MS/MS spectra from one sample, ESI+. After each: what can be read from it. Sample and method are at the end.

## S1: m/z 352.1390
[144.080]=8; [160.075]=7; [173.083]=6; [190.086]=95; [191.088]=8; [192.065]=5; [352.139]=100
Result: C17H22NO7+; most likely C17H21NO7 as [M+H]+. No structure assigned. Likely class: Quinolines and derivatives. Estimated probability 0.96. Retention 1.4 min.
Assigned peaks: m/z 144.080 C10H10N+; m/z 160.075 C10H10NO+; m/z 190.086 C11H12NO2+; m/z 192.065 C10H10NO3+; m/z 352.139 precursor
Possible structures for C17H21NO7 [M+H]+ (probability): Cn1c(=O)cc(COC2OC(CO)C(O)C(O)C2O)c2ccccc21 (in silico): 0.09; Cn1c(COC2OC(CO)C(O)C(O)C2O)cc(=O)c2ccccc21 (in silico): 0.08; other: 0.83

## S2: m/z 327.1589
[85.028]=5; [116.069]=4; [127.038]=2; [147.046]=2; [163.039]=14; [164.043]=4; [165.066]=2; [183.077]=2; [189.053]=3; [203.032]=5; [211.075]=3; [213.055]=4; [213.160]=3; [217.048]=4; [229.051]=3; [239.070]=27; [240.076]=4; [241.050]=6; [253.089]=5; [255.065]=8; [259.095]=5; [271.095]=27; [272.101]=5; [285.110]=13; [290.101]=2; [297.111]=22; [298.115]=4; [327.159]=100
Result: C20H23O4+; most likely C20H22O4 as [M+H]+. No structure assigned. Estimated probability 0.97. Retention 1.4 min.
Assigned peaks: m/z 85.028 C4H5O2+; m/z 127.038 C6H7O3+; m/z 163.039 C9H7O3+; m/z 189.053 C11H9O3+; m/z 211.075 C14H11O2+; m/z 239.070 C15H11O3+ loss of C5H12O; m/z 241.050 C14H9O4+ loss of C6H14; m/z 255.065 C15H11O4+ loss of C5H12; m/z 259.095 C15H15O4+ loss of C5H8; m/z 271.095 C16H15O4+ loss of C4H8; m/z 297.111 C18H17O4+ loss of C2H6; m/z 327.159 precursor
Possible structures for C20H22O4 [M+H]+ (probability): C=CC(C)(C)c1c(OC)c2c(c3ccc(=O)oc13)OC(C)(C)C=C2: 0.10; Dentatin, C=CC(C)(C)c1c2c(c(OC)c3ccc(=O)oc13)C=CC(C)(C)O2: 0.08; other: 0.82

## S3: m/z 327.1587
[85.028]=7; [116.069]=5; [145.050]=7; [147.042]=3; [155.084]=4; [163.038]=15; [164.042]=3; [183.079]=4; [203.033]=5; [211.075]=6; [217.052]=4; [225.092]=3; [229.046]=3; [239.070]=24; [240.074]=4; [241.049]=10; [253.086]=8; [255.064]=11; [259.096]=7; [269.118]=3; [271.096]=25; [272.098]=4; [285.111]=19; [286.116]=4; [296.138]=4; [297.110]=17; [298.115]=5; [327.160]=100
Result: C20H23O4+; most likely C20H22O4 as [M+H]+. No structure assigned. Estimated probability 0.96. Retention 1.5 min.
Assigned peaks: m/z 85.028 C4H5O2+; m/z 145.050 C6H9O4+; m/z 163.038 C9H7O3+; m/z 203.033 C11H7O4+; m/z 211.075 C14H11O2+; m/z 239.070 C15H11O3+ loss of C5H12O; m/z 241.049 C14H9O4+ loss of C6H14; m/z 253.086 C16H13O3+ loss of C4H10O; m/z 255.064 C15H11O4+ loss of C5H12; m/z 259.096 C15H15O4+ loss of C5H8; m/z 269.118 C17H17O3+ loss of C3H6O; m/z 271.096 C16H15O4+ loss of C4H8; m/z 285.111 C17H17O4+ loss of C3H6; m/z 297.110 C18H17O4+ loss of C2H6; m/z 327.160 precursor
Possible structures for C20H22O4 [M+H]+ (probability): Dentatin, C=CC(C)(C)c1c2c(c(OC)c3ccc(=O)oc13)C=CC(C)(C)O2: 0.29; C=CC(C)(C)c1c(OC)c2c(c3ccc(=O)oc13)OC(C)(C)C=C2: 0.17; other: 0.54

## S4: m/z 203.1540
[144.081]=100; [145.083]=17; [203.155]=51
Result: Ion formula C13H19N2+; adduct and structure open. Likely class: Indoles and derivatives. Estimated probability 1.00. Retention 1.5 min.
Assigned peaks: m/z 144.081 C10H10N+ loss of C3H9N; m/z 203.155 precursor
Possible structures for C13H19N2 [M]+ (probability): N,N,N-trimethyltryptamine, C[N+](C)(C)CCc1c[nH]c2ccccc12: 0.30; other: 0.70

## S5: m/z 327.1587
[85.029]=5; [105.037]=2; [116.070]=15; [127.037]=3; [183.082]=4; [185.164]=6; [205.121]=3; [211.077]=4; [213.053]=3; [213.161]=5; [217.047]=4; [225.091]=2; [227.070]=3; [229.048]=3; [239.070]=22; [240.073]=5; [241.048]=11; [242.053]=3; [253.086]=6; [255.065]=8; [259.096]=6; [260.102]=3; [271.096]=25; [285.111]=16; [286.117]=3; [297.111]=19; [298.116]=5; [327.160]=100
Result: C20H23O4+; most likely C20H22O4 as [M+H]+. No structure assigned. Estimated probability 0.96. Retention 1.6 min.
Assigned peaks: m/z 85.029 C4H5O2+; m/z 205.121 C13H17O2+; m/z 213.053 C13H9O3+; m/z 225.091 C15H13O2+; m/z 227.070 C14H11O3+; m/z 229.048 C13H9O4+ loss of C7H14; m/z 239.070 C15H11O3+ loss of C5H12O; m/z 253.086 C16H13O3+ loss of C4H10O; m/z 255.065 C15H11O4+ loss of C5H12; m/z 259.096 C15H15O4+ loss of C5H8; m/z 271.096 C16H15O4+ loss of C4H8; m/z 285.111 C17H17O4+ loss of C3H6; m/z 297.111 C18H17O4+ loss of C2H6; m/z 327.160 precursor
Possible structures for C20H22O4 [M+H]+ (probability): Dentatin, C=CC(C)(C)c1c2c(c(OC)c3ccc(=O)oc13)C=CC(C)(C)O2: 0.29; C=CC(C)(C)c1c(OC)c2c(c3ccc(=O)oc13)OC(C)(C)C=C2: 0.17; other: 0.54

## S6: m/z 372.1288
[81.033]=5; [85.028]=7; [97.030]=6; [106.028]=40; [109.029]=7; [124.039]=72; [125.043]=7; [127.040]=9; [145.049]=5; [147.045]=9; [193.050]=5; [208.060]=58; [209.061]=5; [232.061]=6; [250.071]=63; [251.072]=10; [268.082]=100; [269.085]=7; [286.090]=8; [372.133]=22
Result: C16H22NO9+; most likely C16H21NO9 as [M+H]+. No structure assigned. Estimated probability 0.97. Retention 1.6 min.
Assigned peaks: m/z 81.033 C5H5O+; m/z 85.028 C4H5O2+; m/z 106.028 C6H4NO+; m/z 124.039 C6H6NO2+; m/z 127.040 C6H7O3+; m/z 145.049 C6H9O4+; m/z 193.050 C10H9O4+; m/z 208.060 C10H10NO4+; m/z 250.071 C12H12NO5+; m/z 268.082 C12H14NO6+; m/z 286.090 C12H16NO7+ loss of C4H6O2
Possible structures for C16H21NO9 [M+H]+ (probability): CC(C)(OC1OC(COC(=O)c2cccnc2)C(O)C(O)C1O)C(=O)O (in silico): 0.13; other: 0.87

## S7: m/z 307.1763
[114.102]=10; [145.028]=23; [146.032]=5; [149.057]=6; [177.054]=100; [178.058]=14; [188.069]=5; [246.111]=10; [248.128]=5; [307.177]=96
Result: Formula C15H22N4O3, ion [M+H]+. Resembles Feruloyl agmatine (COc1cc(C=CC(=O)NCCCCN=C(N)N)ccc1O) but not peak for peak; possibly an isomer. (Cinnamic acids and derivatives). Retention 1.6 min.
Assigned peaks: m/z 114.102 C5H12N3+; m/z 145.028 C9H5O2+; m/z 177.054 C10H9O3+; m/z 248.128 C14H18NO3+ loss of CH5N3; m/z 307.177 precursor

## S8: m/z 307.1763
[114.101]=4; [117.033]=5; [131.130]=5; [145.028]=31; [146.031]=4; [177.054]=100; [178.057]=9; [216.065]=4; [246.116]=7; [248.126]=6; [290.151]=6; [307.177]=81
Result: Level 3: C15H22N4O3 | [M+H]+ | Feruloyl agmatine or isomer | COc1cc(C=CC(=O)NCCCCN=C(N)N)ccc1O. Belongs to Phenylpropanoids and polyketides > Cinnamic acids and derivatives. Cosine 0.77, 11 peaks. Retention 1.7 min.
Assigned peaks: m/z 117.033 C8H5O+; m/z 145.028 C9H5O2+; m/z 177.054 C10H9O3+; m/z 290.151 C15H20N3O3+ loss of NH3; m/z 307.177 precursor

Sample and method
Organism: Citrus sinensis
MS platform: maXis 4G
Preparation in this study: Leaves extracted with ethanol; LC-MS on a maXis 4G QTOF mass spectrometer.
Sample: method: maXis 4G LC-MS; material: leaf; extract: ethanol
Dataset: UCR citrus survivor study orchard samples 2018
